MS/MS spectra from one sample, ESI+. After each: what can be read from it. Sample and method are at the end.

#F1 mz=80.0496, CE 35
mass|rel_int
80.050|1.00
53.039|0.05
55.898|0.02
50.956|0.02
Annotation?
The ion is C5H6N+. Retention time: 244 s.
Fragment ions: 53.039 C4H5+ (loss of HCN) | 80.050 precursor

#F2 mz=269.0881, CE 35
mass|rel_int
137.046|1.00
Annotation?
The ion is C10H13N4O5+. Retention time: 244 s.
Fragment ions: 137.046 C5H5N4O+
Chance of each structure for C10H12N4O5 [M+H]+: Inosine, O=c1nc[nH]c2c1ncn2C1OC(CO)C(O)C1O, p=0.37 | Allopurinol riboside, OCC1OC(n2ncc3c(O)ncnc32)C(O)C1O, p=0.05 | other, p=0.58

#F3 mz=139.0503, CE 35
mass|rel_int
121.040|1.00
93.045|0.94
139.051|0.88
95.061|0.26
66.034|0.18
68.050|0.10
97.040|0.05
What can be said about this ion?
Urocanic acid, C6H6N2O2, [M+H]+, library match (level 2). SMILES O=C(O)C=Cc1cnc[nH]1. Retention time: 245 s.
Fragment ions: 66.034 C4H4N+ (loss of C2H3NO2) | 68.050 C4H6N+ (loss of C2HNO2) | 93.045 C5H5N2+ (loss of CH2O2) | 95.061 C5H7N2+ (loss of CO2) | 97.040 C4H5N2O+ (loss of C2H2O) | 121.040 C6H5N2O+ (loss of H2O) | 139.051 precursor

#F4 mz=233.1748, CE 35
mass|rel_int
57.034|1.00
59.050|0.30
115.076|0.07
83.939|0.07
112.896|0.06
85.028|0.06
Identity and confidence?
The ion is C12H25O4+. Retention time: 245 s.
Fragment ions: 57.034 C3H5O+ | 59.050 C3H7O+ | 85.028 C4H5O2+ | 115.076 C6H11O2+
Chance of each structure: C=CCOCC(C)OCC(C)OCC(C)O as [M+H]+, p=0.05 | Tetrapropylene glycol, CC(O)COC(C)COC(C)COC(C)CO as [M+H-H2O]+, p=0.05 | other, p=0.90

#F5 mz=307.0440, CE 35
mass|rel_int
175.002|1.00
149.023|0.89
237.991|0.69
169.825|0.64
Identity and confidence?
The ion is C10H12KN4O5+. This ion alone may not settle the call. Retention time: 245 s.
Fragment ions: 175.002 C5H4KN4O+

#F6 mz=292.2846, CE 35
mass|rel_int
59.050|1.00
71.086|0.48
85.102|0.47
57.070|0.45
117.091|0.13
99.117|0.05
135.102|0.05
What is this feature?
Ion C16H38NO3+, likely [M+NH4]+ of C16H34O3; structure open. Retention time: 245 s.
Fragment ions: 57.070 C4H9+ | 59.050 C3H7O+ | 71.086 C5H11+ | 85.102 C6H13+ | 99.117 C7H15+ | 117.091 C6H13O2+ | 135.102 C6H15O3+

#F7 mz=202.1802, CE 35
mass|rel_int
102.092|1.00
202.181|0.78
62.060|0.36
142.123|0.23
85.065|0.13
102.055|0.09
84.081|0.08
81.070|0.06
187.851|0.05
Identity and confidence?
Neutral formula C11H23NO2 ([M+H]+); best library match 4-Hydroxy-1-(2-hydroxyethyl)-2,2,6,6-tetramethylpiperidine, SMILES CC1(C)CC(O)CC(C)(C)N1CCO. Retention time: 245 s.
Fragment ions: 62.060 C2H8NO+ | 81.070 C6H9+ | 84.081 C5H10N+ tetrahydropyridinium (piperidine type) | 85.065 C5H9O+ | 102.092 C5H12NO+ | 202.181 precursor

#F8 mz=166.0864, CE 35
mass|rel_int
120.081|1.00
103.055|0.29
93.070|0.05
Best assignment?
Putatively Phenylalanine (C9H11NO2, [M+H]+): NC(Cc1ccccc1)C(=O)O. Retention time: 246 s.
Fragment ions: 93.070 C7H9+ (piece *Cc1ccccc1) | 103.055 C8H7+ (loss of CH5NO2) | 120.081 C8H10N+ phenylalanine immonium

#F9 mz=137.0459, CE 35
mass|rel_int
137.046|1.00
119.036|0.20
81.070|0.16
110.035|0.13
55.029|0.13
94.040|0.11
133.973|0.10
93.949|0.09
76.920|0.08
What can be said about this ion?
Ion C5H5N4O+, likely [M+H]+ of C5H4N4O; structure open. Retention time: 247 s.
Fragment ions: 55.029 C2H3N2+ (loss of C3H2N2O) | 94.040 C4H4N3+ (loss of HNCO) | 110.035 C4H4N3O+ (loss of HCN) | 119.036 C5H3N4+ (loss of H2O) | 137.046 precursor
Chance of each structure for C5H4N4O [M+H]+: Hypoxanthine, Oc1ncnc2nc[nH]c12, p=0.26 | 3-hydroxyimidazo[4,5-d]pyridazine, On1cnc2cnncc21, p=0.09 | Allopurinol, Oc1ncnc2n[nH]cc12, p=0.06 | other, p=0.59

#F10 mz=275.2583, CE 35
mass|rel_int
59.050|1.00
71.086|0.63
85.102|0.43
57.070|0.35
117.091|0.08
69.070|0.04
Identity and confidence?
Ion C16H35O3+, likely [M+H]+ of C16H34O3; structure open. Retention time: 248 s.
Fragment ions: 57.070 C4H9+ | 59.050 C3H7O+ | 69.070 C5H9+ | 71.086 C5H11+ | 85.102 C6H13+ | 117.091 C6H13O2+
Chance of each structure for C16H34O3 [M+H]+: 1-(1-decoxypropan-2-yloxy)propan-2-ol, CCCCCCCCCCOCC(C)OCC(C)O, p=0.11 | CC(C)CCCC(C)CCOCC(C)OCC(C)O (in silico), p=0.08 | other, p=0.81

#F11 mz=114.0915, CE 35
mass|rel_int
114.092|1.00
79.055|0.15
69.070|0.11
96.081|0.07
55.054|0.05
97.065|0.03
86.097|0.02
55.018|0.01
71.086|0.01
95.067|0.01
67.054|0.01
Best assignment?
The ion is C6H12NO+. Retention time: 248 s.
Fragment ions: 55.018 C3H3O+ (loss of C3H9N) | 55.054 C4H7+ (loss of C2H5NO) | 67.054 C5H7+ (loss of CH5NO) | 69.070 C5H9+ (loss of CH3NO) | 71.086 C5H11+ (loss of HNCO) | 79.055 C6H7+ (loss of H2O + NH3) | 86.097 C5H12N+ (loss of CO) | 96.081 C6H10N+ (loss of H2O) | 97.065 C6H9O+ (loss of NH3) | 114.092 precursor

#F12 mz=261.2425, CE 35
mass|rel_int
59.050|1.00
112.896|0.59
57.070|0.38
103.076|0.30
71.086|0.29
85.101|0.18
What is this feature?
Ion C15H33O3+, likely [M+H]+ of C15H32O3; structure open. Retention time: 248 s.
Fragment ions: 57.070 C4H9+ | 59.050 C3H7O+ | 71.086 C5H11+ | 85.101 C6H13+ | 103.076 C5H11O2+
Chance of each structure for C15H32O3 [M+H]+: 1-[2-(2-methoxyethoxy)ethoxy]decane, CCCCCCCCCCOCCOCCOC, p=0.45 | other, p=0.55

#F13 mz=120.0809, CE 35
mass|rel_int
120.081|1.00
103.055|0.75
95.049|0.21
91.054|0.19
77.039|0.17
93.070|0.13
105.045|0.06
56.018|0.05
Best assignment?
The ion is C8H10N+. Possibly formed in the source. Retention time: 249 s.
Fragment ions: 77.039 C6H5+ (loss of C2H5N) | 91.054 C7H7+ (loss of CH3N) | 93.070 C7H9+ (loss of HCN) | 103.055 C8H7+ (loss of NH3) | 120.081 precursor

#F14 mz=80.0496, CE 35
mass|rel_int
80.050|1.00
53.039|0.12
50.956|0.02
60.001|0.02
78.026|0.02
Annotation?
The ion is C5H6N+. Retention time: 249 s.
Fragment ions: 53.039 C4H5+ (loss of HCN) | 80.050 precursor

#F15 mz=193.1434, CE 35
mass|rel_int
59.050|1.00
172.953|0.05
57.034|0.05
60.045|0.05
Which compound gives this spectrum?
Ion C9H21O4+, likely [M+H]+ of C9H20O4; structure open. Retention time: 249 s.
Fragment ions: 57.034 C3H5O+ | 59.050 C3H7O+
Chance of each structure for C9H20O4 [M+H]+: 2-[2-(2-hydroxypropoxy)propoxy]propan-1-ol, CC(O)COC(C)COC(C)CO, p=0.15 | 3-[3-(3-hydroxypropoxy)propoxy]propan-1-ol, OCCCOCCCOCCCO, p=0.07 | 1-[2-(2-hydroxypropoxy)propoxy]propan-2-ol, CC(O)COCC(C)OCC(C)O, p=0.04 | other, p=0.74

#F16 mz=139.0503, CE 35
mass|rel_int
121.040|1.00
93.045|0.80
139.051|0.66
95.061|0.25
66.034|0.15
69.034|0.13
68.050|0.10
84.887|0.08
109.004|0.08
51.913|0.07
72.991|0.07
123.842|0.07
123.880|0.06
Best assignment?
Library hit: Urocanic acid; C6H6N2O2; [M+H]+; O=C(O)C=Cc1cnc[nH]1. Retention time: 250 s.
Fragment ions: 66.034 C4H4N+ (loss of C2H3NO2) | 68.050 C4H6N+ (loss of C2HNO2) | 93.045 C5H5N2+ (loss of CH2O2) | 95.061 C5H7N2+ (loss of CO2) | 121.040 C6H5N2O+ (loss of H2O) | 139.051 precursor

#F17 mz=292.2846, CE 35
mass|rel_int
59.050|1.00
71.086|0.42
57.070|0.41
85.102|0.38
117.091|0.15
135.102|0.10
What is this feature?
Ion C16H38NO3+, likely [M+NH4]+ of C16H34O3; structure open. Retention time: 251 s.
Fragment ions: 57.070 C4H9+ | 59.050 C3H7O+ | 71.086 C5H11+ | 85.102 C6H13+ | 117.091 C6H13O2+ | 135.102 C6H15O3+

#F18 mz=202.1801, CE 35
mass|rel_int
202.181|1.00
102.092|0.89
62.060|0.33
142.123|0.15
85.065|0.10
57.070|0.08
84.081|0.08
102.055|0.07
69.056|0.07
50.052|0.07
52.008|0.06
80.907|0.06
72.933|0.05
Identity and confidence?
Level 3: C11H23NO2 | [M+H]+ | 4-Hydroxy-1-(2-hydroxyethyl)-2,2,6,6-tetramethylpiperidine or isomer | CC1(C)CC(O)CC(C)(C)N1CCO. Retention time: 251 s.
Fragment ions: 57.070 C4H9+ | 62.060 C2H8NO+ | 84.081 C5H10N+ | 85.065 C5H9O+ | 102.092 C5H12NO+ | 202.181 precursor

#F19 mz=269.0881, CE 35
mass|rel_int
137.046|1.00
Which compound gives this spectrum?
The ion is C10H13N4O5+. Retention time: 251 s.
Fragment ions: 137.046 C5H5N4O+
Chance of each structure for C10H12N4O5 [M+H]+: Inosine, O=c1nc[nH]c2c1ncn2C1OC(CO)C(O)C1O, p=0.15 | Allopurinol riboside, OCC1OC(n2ncc3c(O)ncnc32)C(O)C1O, p=0.07 | other, p=0.78

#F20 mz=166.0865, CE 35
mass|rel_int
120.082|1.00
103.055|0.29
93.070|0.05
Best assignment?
Neutral formula C9H11NO2 ([M+H]+); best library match Phenylalanine, SMILES NC(Cc1ccccc1)C(=O)O. Retention time: 252 s.
Fragment ions: 93.070 C7H9+ (piece *Cc1ccccc1) | 103.055 C8H7+ (loss of CH5NO2) | 120.082 C8H10N+ phenylalanine immonium

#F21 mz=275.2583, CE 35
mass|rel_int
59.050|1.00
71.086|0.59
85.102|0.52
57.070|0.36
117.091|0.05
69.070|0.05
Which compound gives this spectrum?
Ion C16H35O3+, likely [M+H]+ of C16H34O3; structure open. Retention time: 253 s.
Fragment ions: 57.070 C4H9+ | 59.050 C3H7O+ | 69.070 C5H9+ | 71.086 C5H11+ | 85.102 C6H13+ | 117.091 C6H13O2+
Chance of each structure for C16H34O3 [M+H]+: 1-(1-decoxypropan-2-yloxy)propan-2-ol, CCCCCCCCCCOCC(C)OCC(C)O, p=0.11 | CC(C)CCCC(C)CCOCC(C)OCC(C)O (in silico), p=0.08 | other, p=0.81

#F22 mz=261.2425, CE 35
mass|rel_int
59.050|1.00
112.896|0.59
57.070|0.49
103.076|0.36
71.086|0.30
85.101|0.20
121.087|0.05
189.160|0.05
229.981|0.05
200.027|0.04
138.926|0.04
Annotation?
Ion C15H33O3+, likely [M+H]+ of C15H32O3; structure open. Retention time: 254 s.
Fragment ions: 57.070 C4H9+ | 59.050 C3H7O+ | 71.086 C5H11+ | 85.101 C6H13+ | 103.076 C5H11O2+ | 121.087 C5H13O3+
Chance of each structure for C15H32O3 [M+H]+: 1-[2-(2-methoxyethoxy)ethoxy]decane, CCCCCCCCCCOCCOCCOC, p=0.45 | other, p=0.55

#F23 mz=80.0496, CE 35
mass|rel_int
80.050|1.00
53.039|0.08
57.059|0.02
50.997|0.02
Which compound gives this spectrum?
The ion is C5H6N+. Retention time: 254 s.
Fragment ions: 53.039 C4H5+ (loss of HCN) | 80.050 precursor

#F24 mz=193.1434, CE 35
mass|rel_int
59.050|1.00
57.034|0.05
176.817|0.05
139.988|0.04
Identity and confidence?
The ion is C9H21O4+. Retention time: 255 s.
Fragment ions: 57.034 C3H5O+ | 59.050 C3H7O+
Chance of each structure for C9H20O4 [M+H]+: 2-[2-(2-hydroxypropoxy)propoxy]propan-1-ol, CC(O)COC(C)COC(C)CO, p=0.30 | CC(CO)OCCCOCCCO (in silico), p=0.03 | other, p=0.67

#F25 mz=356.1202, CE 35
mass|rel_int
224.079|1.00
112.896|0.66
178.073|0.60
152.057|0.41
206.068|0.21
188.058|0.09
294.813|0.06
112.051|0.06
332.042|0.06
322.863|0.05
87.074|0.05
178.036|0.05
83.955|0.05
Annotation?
Ion C13H18N5O7+, likely [M+H]+ of C13H17N5O7; structure open. Retention time: 255 s.
Fragment ions: 112.051 C4H6N3O+ | 152.057 C5H6N5O+ | 178.073 C7H8N5O+ | 188.058 C8H6N5O+ | 224.079 C8H10N5O3+
Chance of each structure for C13H17N5O7 [M+H]+: CC(Nc1nc(O)c2ncn(C3OC(CO)C(O)C3O)c2n1)C(=O)O, p=0.24 | O=C(O)CCNc1nc2c(ncn2C2OC(CO)C(O)C2O)c(=O)[nH]1, p=0.04 | CC(=O)C(O)Nc1nc2c(ncn2C2OC(CO)C(O)C2O)c(=O)[nH]1 (in silico), p=0.04 | other, p=0.68

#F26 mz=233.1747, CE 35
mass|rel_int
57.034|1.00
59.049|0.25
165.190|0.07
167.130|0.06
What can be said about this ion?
The ion is C12H25O4+. Retention time: 255 s.
Fragment ions: 57.034 C3H5O+ | 59.049 C3H7O+
Chance of each structure for C12H26O5 [M+H-H2O]+: Tetrapropylene glycol, CC(O)COC(C)COC(C)COC(C)CO, p=0.15 | other, p=0.85

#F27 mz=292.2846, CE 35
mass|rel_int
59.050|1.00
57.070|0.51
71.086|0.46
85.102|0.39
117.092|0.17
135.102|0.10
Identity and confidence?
Ion C16H38NO3+, likely [M+NH4]+ of C16H34O3; structure open. Retention time: 256 s.
Fragment ions: 57.070 C4H9+ | 59.050 C3H7O+ | 71.086 C5H11+ | 85.102 C6H13+ | 117.092 C6H13O2+ | 135.102 C6H15O3+

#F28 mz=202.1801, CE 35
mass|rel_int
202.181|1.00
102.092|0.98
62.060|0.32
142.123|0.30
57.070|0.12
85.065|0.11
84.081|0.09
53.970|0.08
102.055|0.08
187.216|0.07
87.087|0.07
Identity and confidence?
Tentative: 4-Hydroxy-1-(2-hydroxyethyl)-2,2,6,6-tetramethylpiperidine (C11H23NO2, [M+H]+), CC1(C)CC(O)CC(C)(C)N1CCO, or a close isomer. Retention time: 256 s.
Fragment ions: 57.070 C4H9+ | 62.060 C2H8NO+ | 84.081 C5H10N+ | 85.065 C5H9O+ | 102.092 C5H12NO+ | 202.181 precursor

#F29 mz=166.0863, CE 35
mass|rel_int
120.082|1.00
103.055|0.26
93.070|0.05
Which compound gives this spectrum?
[M+H]+, C9H11NO2, NC(Cc1ccccc1)C(=O)O, Phenylalanine [level 2] Isomers are not excluded. Retention time: 257 s.
Fragment ions: 93.070 C7H9+ (loss of C2H3NO2) | 103.055 C8H7+ (loss of CH5NO2) | 120.082 C8H10N+ (loss of CH2O2)

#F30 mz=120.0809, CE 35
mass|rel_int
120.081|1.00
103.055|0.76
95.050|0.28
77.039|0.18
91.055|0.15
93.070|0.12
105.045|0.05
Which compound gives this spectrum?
The ion is C8H10N+. Possibly formed in the source. Retention time: 257 s.
Fragment ions: 77.039 C6H5+ (loss of C2H5N) | 91.055 C7H7+ (loss of CH3N) | 93.070 C7H9+ (loss of HCN) | 103.055 C8H7+ (loss of NH3) | 120.081 precursor

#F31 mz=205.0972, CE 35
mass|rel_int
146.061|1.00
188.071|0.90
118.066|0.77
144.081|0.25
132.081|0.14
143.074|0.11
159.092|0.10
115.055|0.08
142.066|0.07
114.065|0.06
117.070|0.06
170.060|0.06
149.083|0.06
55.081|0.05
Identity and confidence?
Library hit: Tryptophan; C11H12N2O2; [M+H]+; NC(Cc1c[nH]c2ccccc12)C(=O)O. Retention time: 258 s.
Fragment ions: 115.055 C9H7+ (loss of C2H6N2O2) | 117.070 C9H9+ (loss of C2H4N2O2) | 118.066 C8H8N+ (piece *c1c[nH]c2ccccc12) | 132.081 C9H10N+ (piece *Cc1c[nH]c2ccccc12) | 142.066 C10H8N+ (loss of CH5NO2) | 143.074 C10H9N+• | 144.081 C10H10N+ (loss of CH3NO2) | 146.061 C9H8NO+ (loss of C2H5NO) | 159.092 C10H11N2+ tryptophan immonium | 170.060 C11H8NO+ (loss of H2O + NH3) | 188.071 C11H10NO2+ (loss of NH3)

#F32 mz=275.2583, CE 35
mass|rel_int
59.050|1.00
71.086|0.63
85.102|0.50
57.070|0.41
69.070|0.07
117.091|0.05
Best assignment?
Ion C16H35O3+, likely [M+H]+ of C16H34O3; structure open. Retention time: 259 s.
Fragment ions: 57.070 C4H9+ | 59.050 C3H7O+ | 69.070 C5H9+ | 71.086 C5H11+ | 85.102 C6H13+ | 117.091 C6H13O2+
Chance of each structure for C16H34O3 [M+H]+: 1-(1-decoxypropan-2-yloxy)propan-2-ol, CCCCCCCCCCOCC(C)OCC(C)O, p=0.11 | CC(C)CCCC(C)CCOCC(C)OCC(C)O (in silico), p=0.08 | other, p=0.81

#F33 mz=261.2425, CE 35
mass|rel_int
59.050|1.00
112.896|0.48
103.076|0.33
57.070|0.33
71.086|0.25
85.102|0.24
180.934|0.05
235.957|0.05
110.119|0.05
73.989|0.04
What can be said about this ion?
Ion C15H33O3+, likely [M+H]+ of C15H32O3; structure open. Retention time: 259 s.
Fragment ions: 57.070 C4H9+ | 59.050 C3H7O+ | 71.086 C5H11+ | 85.102 C6H13+ | 103.076 C5H11O2+
Chance of each structure for C15H32O3 [M+H]+: 1-[2-(2-methoxyethoxy)ethoxy]decane, CCCCCCCCCCOCCOCCOC, p=0.45 | other, p=0.55

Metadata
Sample origin: Vibrio cholerae
Acquired on: Thermo Fusion Orbitrap
Material: bacterial cells
Method: hilic pos
Strain: N16961 background
Sample: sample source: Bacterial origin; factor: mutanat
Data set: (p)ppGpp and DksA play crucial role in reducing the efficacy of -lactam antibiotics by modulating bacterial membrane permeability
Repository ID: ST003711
